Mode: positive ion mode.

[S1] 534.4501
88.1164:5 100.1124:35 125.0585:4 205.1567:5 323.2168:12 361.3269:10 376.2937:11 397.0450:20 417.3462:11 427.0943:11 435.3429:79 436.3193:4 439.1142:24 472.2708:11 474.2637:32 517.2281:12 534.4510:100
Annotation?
No confident match or formula. RT = 4.5 min

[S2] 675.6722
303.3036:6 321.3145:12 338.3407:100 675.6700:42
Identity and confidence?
Ion formula C44H87N2O2+; adduct and structure open. Class: Fatty Acyls. RT = 4.5 min.
Peak assignments: 303.3036 C22H39+ | 321.3145 C22H41O+ | 338.3407 C22H44NO+ | 675.6700 precursor

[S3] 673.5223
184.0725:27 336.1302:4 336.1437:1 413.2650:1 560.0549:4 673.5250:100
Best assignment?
[M+H]+ of SM 32:2;O2, C37H73N2O6P (rule-based lipid annotation). Sum composition; the individual chains are not resolved. RT = 4.6 min.
Peak assignments: 184.0725 C5H15NO4P+ | 673.5250 precursor

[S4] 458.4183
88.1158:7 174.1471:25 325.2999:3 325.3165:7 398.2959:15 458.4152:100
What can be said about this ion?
No annotation. RT = 4.9 min

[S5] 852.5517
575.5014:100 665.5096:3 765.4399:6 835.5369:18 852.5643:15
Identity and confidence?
Likely formula C43H79O13P ([M+NH4]+, ion C43H83NO13P+). Class: Glycerophospholipids. RT = 5.2 min.
Peak assignments: 575.5014 C37H67O4+ | 835.5369 C43H80O13P+ | 852.5643 precursor

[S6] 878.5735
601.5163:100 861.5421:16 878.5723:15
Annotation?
Likely formula C45H81O13P ([M+NH4]+, ion C45H85NO13P+). Class: Glycerophospholipids. RT = 5.2 min.
Peak assignments: 601.5163 C39H69O4+ | 878.5723 precursor

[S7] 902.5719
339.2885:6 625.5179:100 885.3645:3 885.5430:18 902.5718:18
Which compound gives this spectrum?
Likely formula C47H81O13P ([M+NH4]+, ion C47H85NO13P+). Class: Glycerophospholipids. RT = 5.2 min.
Peak assignments: 339.2885 C21H39O3+ | 885.5430 C47H82O13P+ | 902.5718 precursor

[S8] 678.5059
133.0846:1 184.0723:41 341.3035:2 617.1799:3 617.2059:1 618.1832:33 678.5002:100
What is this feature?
PC 28:0, C36H72NO8P, [M+H]+; phosphatidylcholine by its class-specific fragments. Only the total of carbons and double bonds is known. RT = 5.3 min.
Peak assignments: 184.0723 C5H15NO4P+ | 341.3035 C21H41O3+ | 678.5002 precursor

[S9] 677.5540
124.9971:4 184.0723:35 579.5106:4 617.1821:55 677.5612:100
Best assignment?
[M+H]+ of SM 32:0;O2, C37H77N2O6P (rule-based lipid annotation). Only the total of carbons and double bonds is known. RT = 5.4 min.
Peak assignments: 184.0723 C5H15NO4P+ | 677.5612 precursor

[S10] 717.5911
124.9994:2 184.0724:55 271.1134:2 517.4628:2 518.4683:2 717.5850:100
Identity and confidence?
sphingomyelin; SM 35:1;O2; C40H81N2O6P; [M+H]+. RT = 5.5 min.
Peak assignments: 184.0724 C5H15NO4P+ | 717.5850 precursor

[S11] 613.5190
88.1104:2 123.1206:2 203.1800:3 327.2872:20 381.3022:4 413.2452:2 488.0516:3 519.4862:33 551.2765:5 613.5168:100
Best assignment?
Unknown. RT = 5.5 min

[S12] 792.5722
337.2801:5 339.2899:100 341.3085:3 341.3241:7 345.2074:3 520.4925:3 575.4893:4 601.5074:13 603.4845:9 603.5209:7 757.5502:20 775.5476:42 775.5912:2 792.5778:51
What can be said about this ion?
Likely formula C42H79O10P ([M+NH4]+, ion C42H83NO10P+). Class: Glycerophospholipids. RT = 5.6 min.
Peak assignments: 339.2899 C21H39O3+ | 575.4893 C33H67O7+ | 603.5209 C35H71O7+ | 775.5476 C42H80O10P+ | 792.5778 precursor

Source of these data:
Organism or sample type: Homo sapiens
Study design: Study of how chronic exercise training and an acute exercise session affect metabolic risk factors and adipose tissue in overweight adults. Adipose tissue was sampled before and one hour after a 1 h exercise session. Pooled plasma, lipid standards and experiment pools serve as controls.
Method: QTOF positive mode
Material: subcutaneous adipose tissue
Treatment: before acute exercise
Dataset: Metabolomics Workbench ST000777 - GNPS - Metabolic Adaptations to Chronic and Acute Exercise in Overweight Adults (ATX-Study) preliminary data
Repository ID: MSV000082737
